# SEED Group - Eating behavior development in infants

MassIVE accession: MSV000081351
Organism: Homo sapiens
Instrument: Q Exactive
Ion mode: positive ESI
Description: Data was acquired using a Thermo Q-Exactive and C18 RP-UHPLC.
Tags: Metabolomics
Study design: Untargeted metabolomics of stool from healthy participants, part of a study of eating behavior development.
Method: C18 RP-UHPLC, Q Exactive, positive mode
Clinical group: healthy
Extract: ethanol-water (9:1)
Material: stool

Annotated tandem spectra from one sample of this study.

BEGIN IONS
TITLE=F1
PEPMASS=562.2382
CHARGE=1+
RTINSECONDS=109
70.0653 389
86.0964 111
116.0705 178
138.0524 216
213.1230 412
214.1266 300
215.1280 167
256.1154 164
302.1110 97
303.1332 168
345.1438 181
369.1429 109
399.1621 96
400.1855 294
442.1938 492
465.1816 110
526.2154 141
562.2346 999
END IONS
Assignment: C25H37N3NaO10+; most likely C25H37N3O10 as [M+Na]+. No structure assigned. Class: Carboxylic acids and derivatives. Confidence 0.97.
Peak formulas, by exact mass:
  m/z 70.0653 C4H8N+
  m/z 86.0964 C5H12N+
  m/z 116.0705 C5H10NO2+
  m/z 138.0524 C5H9NNaO2+
  m/z 213.1230 C10H17N2O3+
  m/z 215.1280 C11H19O4+
  m/z 256.1154 C10H19NNaO5+
  m/z 302.1110 C13H17N3NaO4+
  m/z 303.1332 C16H19N2O4+
  m/z 369.1429 C18H22N2NaO5+
  m/z 442.1938 C21H29N3NaO6+
  m/z 465.1816 C20H30N2NaO9+ (C5H7NO lost)
  m/z 562.2346 C25H37N3NaO10+ precursor
Ranked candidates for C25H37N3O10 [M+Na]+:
  CC(C)C(NCC(=O)C(O)C(O)C(O)CO)C(=O)NC(Cc1ccc(O)cc1)C(=O)N1CCCC1C(=O)O (in silico) 11%
  other 89%

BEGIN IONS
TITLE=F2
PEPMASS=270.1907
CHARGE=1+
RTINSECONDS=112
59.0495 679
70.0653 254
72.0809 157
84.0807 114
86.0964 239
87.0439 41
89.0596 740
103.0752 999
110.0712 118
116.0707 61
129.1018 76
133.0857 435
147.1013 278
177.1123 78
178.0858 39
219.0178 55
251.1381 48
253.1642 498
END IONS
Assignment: Ion formula C11H28NO6+; adduct and structure open. Class: Organooxygen compounds. Confidence 1.00.
Peak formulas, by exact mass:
  m/z 59.0495 C3H7O+
  m/z 87.0439 C4H7O2+
  m/z 89.0596 C4H9O2+
  m/z 103.0752 C5H11O2+
  m/z 147.1013 C7H15O3+
  m/z 177.1123 C8H17O4+ (C3H11NO2 lost)
  m/z 253.1642 C11H25O6+ (NH3 lost)

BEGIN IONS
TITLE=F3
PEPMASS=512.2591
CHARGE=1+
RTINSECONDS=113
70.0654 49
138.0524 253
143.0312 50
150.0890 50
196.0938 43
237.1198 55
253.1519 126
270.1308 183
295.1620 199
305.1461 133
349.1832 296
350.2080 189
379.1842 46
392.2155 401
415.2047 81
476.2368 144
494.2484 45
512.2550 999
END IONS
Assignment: C22H39N3NaO9+; most likely C22H39N3O9 as [M+Na]+. No structure assigned. Class: Carboxylic acids and derivatives. Confidence 0.98.
Peak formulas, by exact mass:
  m/z 70.0654 C4H8N+
  m/z 138.0524 C5H9NNaO2+
  m/z 143.0312 C4H8NaO4+
  m/z 150.0890 C7H13NNaO+
  m/z 237.1198 C10H18N2NaO3+
  m/z 253.1519 C11H22N2NaO3+
  m/z 295.1620 C13H24N2NaO4+
  m/z 305.1461 C14H22N2NaO4+
  m/z 494.2484 C22H37N3NaO8+ (H2O lost)
  m/z 512.2550 C22H39N3NaO9+ precursor

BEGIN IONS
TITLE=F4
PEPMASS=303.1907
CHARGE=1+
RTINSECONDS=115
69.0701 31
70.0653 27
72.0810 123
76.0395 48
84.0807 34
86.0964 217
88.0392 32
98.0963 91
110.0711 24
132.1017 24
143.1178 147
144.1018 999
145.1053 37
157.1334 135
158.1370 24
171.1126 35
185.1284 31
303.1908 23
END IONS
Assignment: C14H27N2O5+; most likely C14H26N2O5 as [M+H]+. No structure assigned. Class: Carboxylic acids and derivatives. Confidence 0.93.
Peak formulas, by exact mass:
  m/z 72.0810 C4H10N+
  m/z 76.0395 C2H6NO2+
  m/z 86.0964 C5H12N+
  m/z 98.0963 C6H12N+
  m/z 143.1178 C7H15N2O+
  m/z 144.1018 C7H14NO2+
  m/z 157.1334 C8H17N2O+
  m/z 303.1908 C14H27N2O5+ precursor

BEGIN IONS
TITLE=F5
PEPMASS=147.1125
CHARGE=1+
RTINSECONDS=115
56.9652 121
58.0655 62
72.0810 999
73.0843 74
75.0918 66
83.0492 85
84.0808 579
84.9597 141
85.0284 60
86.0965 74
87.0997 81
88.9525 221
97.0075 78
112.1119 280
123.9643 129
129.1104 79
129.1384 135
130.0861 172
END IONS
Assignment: Ion formula C6H15N2O2+; adduct and structure open. Confidence 0.99.
Peak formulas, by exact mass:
  m/z 58.0655 C3H8N+ (C3H7NO2 lost)
  m/z 72.0810 C4H10N+ (C2H5NO2 lost)
  m/z 75.0918 C3H11N2+ (C3H4O2 lost)
  m/z 83.0492 C5H7O+ (CH8N2O lost)
  m/z 84.0808 C5H10N+ (CH5NO2 lost)
  m/z 86.0965 C5H12N+ (CH3NO2 lost)
  m/z 130.0861 C6H12NO2+ (NH3 lost)

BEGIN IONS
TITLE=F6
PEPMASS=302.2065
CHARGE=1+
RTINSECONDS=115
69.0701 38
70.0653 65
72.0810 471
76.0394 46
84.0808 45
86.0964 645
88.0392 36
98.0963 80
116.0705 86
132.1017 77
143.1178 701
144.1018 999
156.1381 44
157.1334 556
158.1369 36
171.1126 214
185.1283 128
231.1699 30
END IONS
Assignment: C14H28N3O4+; most likely C14H27N3O4 as [M+H]+. No structure assigned. Confidence 0.95.
Peak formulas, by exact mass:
  m/z 70.0653 C4H8N+
  m/z 72.0810 C4H10N+
  m/z 76.0394 C2H6NO2+
  m/z 84.0808 C5H10N+
  m/z 86.0964 C5H12N+
  m/z 98.0963 C6H12N+
  m/z 116.0705 C5H10NO2+
  m/z 132.1017 C6H14NO2+
  m/z 143.1178 C7H15N2O+
  m/z 144.1018 C7H14NO2+
  m/z 156.1381 C9H18NO+
  m/z 157.1334 C8H17N2O+
  m/z 171.1126 C8H15N2O2+
  m/z 185.1283 C9H17N2O2+

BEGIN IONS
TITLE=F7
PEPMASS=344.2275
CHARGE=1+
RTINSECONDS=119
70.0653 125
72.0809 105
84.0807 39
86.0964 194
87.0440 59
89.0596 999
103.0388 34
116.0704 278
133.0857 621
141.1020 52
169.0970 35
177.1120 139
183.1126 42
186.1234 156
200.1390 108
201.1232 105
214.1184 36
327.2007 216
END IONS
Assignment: Ion formula C14H34NO8+; adduct and structure open. Class: Organooxygen compounds. Confidence 1.00.
Peak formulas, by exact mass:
  m/z 87.0440 C4H7O2+
  m/z 89.0596 C4H9O2+
  m/z 177.1120 C8H17O4+
  m/z 327.2007 C14H31O8+ (NH3 lost)

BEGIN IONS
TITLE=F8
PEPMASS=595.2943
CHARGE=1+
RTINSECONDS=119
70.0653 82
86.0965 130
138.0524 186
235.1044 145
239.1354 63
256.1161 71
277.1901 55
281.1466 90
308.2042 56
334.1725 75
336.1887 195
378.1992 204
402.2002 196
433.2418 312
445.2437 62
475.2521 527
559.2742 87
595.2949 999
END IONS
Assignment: C26H44N4NaO10+; most likely C26H44N4O10 as [M+Na]+. No structure assigned. Confidence 0.95.
Peak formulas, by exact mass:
  m/z 70.0653 C4H8N+
  m/z 86.0965 C5H12N+
  m/z 138.0524 C5H9NNaO2+
  m/z 256.1161 C10H19NNaO5+
  m/z 334.1725 C15H25N3NaO4+
  m/z 336.1887 C15H27N3NaO4+
  m/z 378.1992 C17H29N3NaO5+
  m/z 402.2002 C19H29N3NaO5+
  m/z 433.2418 C20H34N4NaO5+
  m/z 595.2949 C26H44N4NaO10+ precursor

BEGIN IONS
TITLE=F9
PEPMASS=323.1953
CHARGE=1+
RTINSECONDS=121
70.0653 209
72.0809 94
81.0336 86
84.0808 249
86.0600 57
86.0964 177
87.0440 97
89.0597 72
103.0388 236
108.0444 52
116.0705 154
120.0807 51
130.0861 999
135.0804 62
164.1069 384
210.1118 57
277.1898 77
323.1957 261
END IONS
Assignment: Ion formula C17H27N2O4+; adduct and structure open. Class: Carboxylic acids and derivatives. Confidence 0.97.
Peak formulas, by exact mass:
  m/z 70.0653 C4H8N+
  m/z 72.0809 C4H10N+
  m/z 81.0336 C5H5O+
  m/z 84.0808 C5H10N+
  m/z 86.0600 C4H8NO+
  m/z 86.0964 C5H12N+
  m/z 87.0440 C4H7O2+
  m/z 103.0388 C4H7O3+
  m/z 108.0444 C6H6NO+
  m/z 116.0705 C5H10NO2+
  m/z 120.0807 C8H10N+
  m/z 130.0861 C6H12NO2+
  m/z 135.0804 C9H11O+
  m/z 164.1069 C10H14NO+
  m/z 210.1118 C11H16NO3+
  m/z 277.1898 C16H25N2O2+ (CH2O2 lost)
  m/z 323.1957 C17H27N2O4+ precursor

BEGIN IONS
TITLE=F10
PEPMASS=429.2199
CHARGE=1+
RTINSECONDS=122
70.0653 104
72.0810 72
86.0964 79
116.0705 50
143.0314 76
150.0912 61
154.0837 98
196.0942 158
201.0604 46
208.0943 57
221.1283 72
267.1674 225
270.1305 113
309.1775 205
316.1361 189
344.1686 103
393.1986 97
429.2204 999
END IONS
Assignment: C18H34N2NaO8+; most likely C18H34N2O8 as [M+Na]+. No structure assigned. Class: Carboxylic acids and derivatives. Confidence 0.94.
Peak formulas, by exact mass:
  m/z 70.0653 C4H8N+
  m/z 72.0810 C4H10N+
  m/z 86.0964 C5H12N+
  m/z 116.0705 C5H10NO2+
  m/z 143.0314 C4H8NaO4+
  m/z 150.0912 C9H12NO+
  m/z 154.0837 C6H13NNaO2+
  m/z 196.0942 C8H15NNaO3+
  m/z 201.0604 C5H13O8+
  m/z 208.0943 C9H15NNaO3+
  m/z 221.1283 C12H17N2O2+
  m/z 267.1674 C12H24N2NaO3+
  m/z 270.1305 C11H21NNaO5+
  m/z 309.1775 C14H26N2NaO4+
  m/z 316.1361 C12H23NNaO7+
  m/z 429.2204 C18H34N2NaO8+ precursor

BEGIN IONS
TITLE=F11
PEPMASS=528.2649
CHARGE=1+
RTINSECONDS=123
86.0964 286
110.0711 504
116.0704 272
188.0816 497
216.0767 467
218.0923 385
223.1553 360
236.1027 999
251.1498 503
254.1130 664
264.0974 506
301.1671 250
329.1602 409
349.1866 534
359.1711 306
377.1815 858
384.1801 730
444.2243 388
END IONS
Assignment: C23H38N5O9+; most likely C23H37N5O9 as [M+H]+. No structure assigned. Class: Carboxylic acids and derivatives. Confidence 0.91.
Peak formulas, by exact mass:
  m/z 86.0964 C5H12N+
  m/z 110.0711 C5H8N3+
  m/z 116.0704 C5H10NO2+
  m/z 188.0816 C10H10N3O+
  m/z 216.0767 C11H10N3O2+
  m/z 218.0923 C11H12N3O2+
  m/z 223.1553 C11H19N4O+
  m/z 236.1027 C11H14N3O3+
  m/z 254.1130 C11H16N3O4+
  m/z 264.0974 C12H14N3O4+
  m/z 329.1602 C16H25O7+
  m/z 359.1711 C17H27O8+
Ranked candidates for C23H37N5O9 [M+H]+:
  CC(C)CC(NC(=O)C(Cc1cnc[nH]1)NCC(=O)C(O)C(O)C(O)CO)C(=O)N1CCCC1C(=O)O (in silico) 15%
  CCC(C)C(NC(=O)C(Cc1cnc[nH]1)NCC(=O)C(O)C(O)C(O)CO)C(=O)N1CCCC1C(=O)O (in silico) 5%
  other 80%

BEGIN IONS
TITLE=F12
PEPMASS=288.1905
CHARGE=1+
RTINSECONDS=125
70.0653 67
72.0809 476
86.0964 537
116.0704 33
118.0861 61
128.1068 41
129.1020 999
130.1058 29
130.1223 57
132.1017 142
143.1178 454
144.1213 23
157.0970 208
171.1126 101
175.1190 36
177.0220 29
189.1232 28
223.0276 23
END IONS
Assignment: C13H26N3O4+; most likely C13H25N3O4 as [M+H]+. No structure assigned. Class: Carboxylic acids and derivatives. Confidence 0.96.
Peak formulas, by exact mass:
  m/z 70.0653 C4H8N+
  m/z 72.0809 C4H10N+
  m/z 86.0964 C5H12N+
  m/z 118.0861 C5H12NO2+
  m/z 128.1068 C7H14NO+
  m/z 129.1020 C6H13N2O+
  m/z 130.1223 C7H16NO+
  m/z 132.1017 C6H14NO2+
  m/z 143.1178 C7H15N2O+
  m/z 157.0970 C7H13N2O2+
  m/z 171.1126 C8H15N2O2+
Ranked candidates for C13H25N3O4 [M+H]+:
  Gly-Val-Leu, CC(C)CC(NC(=O)C(NC(=O)CN)C(C)C)C(=O)O 32%
  Gly-Val-Ile, CCC(C)C(NC(=O)C(NC(=O)CN)C(C)C)C(=O)O 7%
  other 61%

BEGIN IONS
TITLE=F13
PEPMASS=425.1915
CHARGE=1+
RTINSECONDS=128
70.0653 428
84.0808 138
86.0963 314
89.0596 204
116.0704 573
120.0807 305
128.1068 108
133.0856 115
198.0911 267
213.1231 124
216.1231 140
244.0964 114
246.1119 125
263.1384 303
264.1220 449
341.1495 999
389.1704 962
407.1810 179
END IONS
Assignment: C20H29N2O8+; most likely C20H28N2O8 as [M+H]+. No structure assigned. Class: Carboxylic acids and derivatives. Confidence 0.94.
Peak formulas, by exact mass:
  m/z 70.0653 C4H8N+
  m/z 84.0808 C5H10N+
  m/z 86.0963 C5H12N+
  m/z 89.0596 C4H9O2+
  m/z 116.0704 C5H10NO2+
  m/z 120.0807 C8H10N+
  m/z 128.1068 C7H14NO+
  m/z 198.0911 C13H12NO+
  m/z 213.1231 C10H17N2O3+
  m/z 216.1231 C10H18NO4+
  m/z 244.0964 C14H14NO3+
  m/z 246.1119 C14H16NO3+
  m/z 263.1384 C14H19N2O3+
  m/z 264.1220 C14H18NO4+
  m/z 341.1495 C19H21N2O4+ (CH8O4 lost)
  m/z 389.1704 C20H25N2O6+ (2 H2O lost)
  m/z 407.1810 C20H27N2O7+ (H2O lost)
Ranked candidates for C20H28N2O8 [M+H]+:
  O=C(CNC(Cc1ccccc1)C(=O)N1CCCC1C(=O)O)C(O)C(O)C(O)CO (in silico) 13%
  O=C(O)C1CCCN1C(=O)C(Cc1ccccc1)NCC1(O)OC(CO)C(O)C1O (in silico) 4%
  other 83%

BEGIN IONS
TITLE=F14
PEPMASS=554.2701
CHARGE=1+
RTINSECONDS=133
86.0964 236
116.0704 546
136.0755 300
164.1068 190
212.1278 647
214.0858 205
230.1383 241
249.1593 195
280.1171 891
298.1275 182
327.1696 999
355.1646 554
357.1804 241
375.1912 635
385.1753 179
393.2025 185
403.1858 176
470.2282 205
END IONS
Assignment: C26H40N3O10+; most likely C26H39N3O10 as [M+H]+. No structure assigned. Class: Carboxylic acids and derivatives. Confidence 0.93.
Peak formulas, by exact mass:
  m/z 86.0964 C5H12N+
  m/z 116.0704 C5H10NO2+
  m/z 136.0755 C8H10NO+
  m/z 164.1068 C10H14NO+
  m/z 212.1278 C11H18NO3+
  m/z 214.0858 C13H12NO2+
  m/z 230.1383 C11H20NO4+
  m/z 249.1593 C14H21N2O2+
  m/z 280.1171 C14H18NO5+
  m/z 298.1275 C14H20NO6+
  m/z 327.1696 C19H23N2O3+
  m/z 357.1804 C20H25N2O4+
  m/z 375.1912 C20H27N2O5+
  m/z 393.2025 C20H29N2O6+
  m/z 403.1858 C21H27N2O6+
  m/z 470.2282 C25H32N3O6+ (CH8O4 lost)
Ranked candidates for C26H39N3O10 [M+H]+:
  CC(C)CC(NC(=O)C(Cc1ccc(O)cc1)NCC(=O)C(O)C(O)C(O)CO)C(=O)N1CCCC1C(=O)O (in silico) 7%
  CCC(C)C(NC(=O)C(Cc1ccc(O)cc1)NCC(=O)C(O)C(O)C(O)CO)C(=O)N1CCCC1C(=O)O (in silico) 5%
  other 88%

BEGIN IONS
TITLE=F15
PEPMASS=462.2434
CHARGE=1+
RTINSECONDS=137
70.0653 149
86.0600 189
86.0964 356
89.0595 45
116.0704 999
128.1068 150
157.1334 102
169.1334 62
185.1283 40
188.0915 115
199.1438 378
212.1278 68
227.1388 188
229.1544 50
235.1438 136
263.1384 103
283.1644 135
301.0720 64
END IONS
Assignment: C20H36N3O9+; most likely C20H35N3O9 as [M+H]+. No structure assigned. Class: Carboxylic acids and derivatives. Confidence 0.96.
Peak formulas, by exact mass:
  m/z 70.0653 C4H8N+
  m/z 86.0600 C4H8NO+
  m/z 86.0964 C5H12N+
  m/z 89.0595 C4H9O2+
  m/z 116.0704 C5H10NO2+
  m/z 128.1068 C7H14NO+
  m/z 157.1334 C8H17N2O+
  m/z 169.1334 C9H17N2O+
  m/z 188.0915 C8H14NO4+
  m/z 199.1438 C10H19N2O2+
  m/z 212.1278 C11H18NO3+
  m/z 227.1388 C11H19N2O3+
  m/z 229.1544 C11H21N2O3+
  m/z 235.1438 C13H19N2O2+
  m/z 283.1644 C14H23N2O4+

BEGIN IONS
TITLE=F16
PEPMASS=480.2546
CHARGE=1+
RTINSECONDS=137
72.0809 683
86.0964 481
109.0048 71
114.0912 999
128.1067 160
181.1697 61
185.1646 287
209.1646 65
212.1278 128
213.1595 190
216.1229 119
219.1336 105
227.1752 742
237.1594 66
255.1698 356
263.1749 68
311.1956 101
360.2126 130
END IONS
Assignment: C20H38N3O10+; most likely C20H37N3O10 as [M+H]+. No structure assigned. Confidence 0.93.
Peak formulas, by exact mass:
  m/z 72.0809 C4H10N+
  m/z 86.0964 C5H12N+
  m/z 114.0912 C6H12NO+
  m/z 128.1067 C7H14NO+
  m/z 181.1697 C11H21N2+
  m/z 185.1646 C10H21N2O+
  m/z 209.1646 C12H21N2O+
  m/z 212.1278 C11H18NO3+
  m/z 213.1595 C11H21N2O2+
  m/z 216.1229 C10H18NO4+
  m/z 219.1336 C9H19N2O4+
  m/z 227.1752 C12H23N2O2+
  m/z 237.1594 C13H21N2O2+
  m/z 255.1698 C13H23N2O3+
  m/z 263.1749 C15H23N2O2+
  m/z 311.1956 C16H27N2O4+
  m/z 360.2126 C16H30N3O6+

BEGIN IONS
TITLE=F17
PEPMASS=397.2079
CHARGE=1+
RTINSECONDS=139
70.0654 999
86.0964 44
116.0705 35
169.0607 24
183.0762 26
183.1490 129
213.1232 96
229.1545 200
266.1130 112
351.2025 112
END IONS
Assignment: C18H29N4O6+; most likely C18H28N4O6 as [M+H]+. No structure assigned. Class: Polypeptides. Confidence 0.91.
Peak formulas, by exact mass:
  m/z 70.0654 C4H8N+
  m/z 86.0964 C5H12N+
  m/z 183.1490 C10H19N2O+
  m/z 213.1232 C10H17N2O3+
  m/z 229.1545 C11H21N2O3+
  m/z 266.1130 C12H16N3O4+
  m/z 351.2025 C17H27N4O4+ (CH2O2 lost)
Ranked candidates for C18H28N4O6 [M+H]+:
  CCC(C)C(NC(=O)C1CCCN1C(=O)CNC(=O)C1CCC(=O)N1)C(=O)O (in silico) 11%
  CC(C)CC(NC(=O)C1CCCN1C(=O)CNC(=O)C1CCC(=O)N1)C(=O)O (in silico) 3%
  other 86%

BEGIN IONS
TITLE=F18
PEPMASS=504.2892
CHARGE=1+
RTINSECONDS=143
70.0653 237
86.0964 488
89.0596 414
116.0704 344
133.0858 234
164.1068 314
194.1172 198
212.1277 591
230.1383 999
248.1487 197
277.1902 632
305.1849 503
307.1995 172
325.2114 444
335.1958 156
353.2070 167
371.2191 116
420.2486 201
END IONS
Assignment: C23H42N3O9+; most likely C23H41N3O9 as [M+H]+. No structure assigned. Class: Carboxylic acids and derivatives. Confidence 0.97.
Peak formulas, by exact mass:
  m/z 70.0653 C4H8N+
  m/z 86.0964 C5H12N+
  m/z 89.0596 C4H9O2+
  m/z 116.0704 C5H10NO2+
  m/z 164.1068 C10H14NO+
  m/z 194.1172 C11H16NO2+
  m/z 212.1277 C11H18NO3+
  m/z 230.1383 C11H20NO4+
  m/z 248.1487 C11H22NO5+
  m/z 277.1902 C16H25N2O2+
  m/z 325.2114 C17H29N2O4+
  m/z 353.2070 C18H29N2O5+
  m/z 371.2191 C18H31N2O6+
  m/z 420.2486 C22H34N3O5+ (CH8O4 lost)

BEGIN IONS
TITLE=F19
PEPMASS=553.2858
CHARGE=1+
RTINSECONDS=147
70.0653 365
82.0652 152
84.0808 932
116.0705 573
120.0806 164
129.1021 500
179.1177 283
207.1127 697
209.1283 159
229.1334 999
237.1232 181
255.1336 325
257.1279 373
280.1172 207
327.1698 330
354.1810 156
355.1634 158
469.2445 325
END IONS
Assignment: C26H41N4O9+; most likely C26H40N4O9 as [M+H]+. No structure assigned. Class: Carboxylic acids and derivatives. Confidence 0.97.
Peak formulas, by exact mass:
  m/z 70.0653 C4H8N+
  m/z 82.0652 C5H8N+
  m/z 84.0808 C5H10N+
  m/z 116.0705 C5H10NO2+
  m/z 120.0806 C8H10N+
  m/z 129.1021 C6H13N2O+
  m/z 179.1177 C10H15N2O+
  m/z 207.1127 C11H15N2O2+
  m/z 209.1283 C11H17N2O2+
  m/z 229.1334 C14H17N2O+
  m/z 237.1232 C12H17N2O3+
  m/z 255.1336 C12H19N2O4+
  m/z 257.1279 C15H17N2O2+
  m/z 280.1172 C14H18NO5+
  m/z 327.1698 C19H23N2O3+
  m/z 354.1810 C22H26O4+•
  m/z 355.1634 C17H25NO7+•
Ranked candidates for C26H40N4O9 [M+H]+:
  NCCCCC(NCC(=O)C(O)C(O)C(O)CO)C(=O)NC(Cc1ccccc1)C(=O)N1CCCC1C(=O)O (in silico) 13%
  NC(CCCCNCC(=O)C(O)C(O)C(O)CO)C(=O)NC(Cc1ccccc1)C(=O)N1CCCC1C(=O)O (in silico) 3%
  other 84%

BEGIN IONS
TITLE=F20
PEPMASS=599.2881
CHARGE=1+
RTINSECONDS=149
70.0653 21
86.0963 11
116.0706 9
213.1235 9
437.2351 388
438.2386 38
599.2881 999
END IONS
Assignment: C24H48NaO15+; most likely C24H48O15 as [M+Na]+. No structure assigned. Class: Organooxygen compounds. This ion alone may not settle the call. Confidence 0.92.
Peak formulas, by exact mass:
  m/z 437.2351 C18H38NaO10+
  m/z 599.2881 C24H48NaO15+ precursor
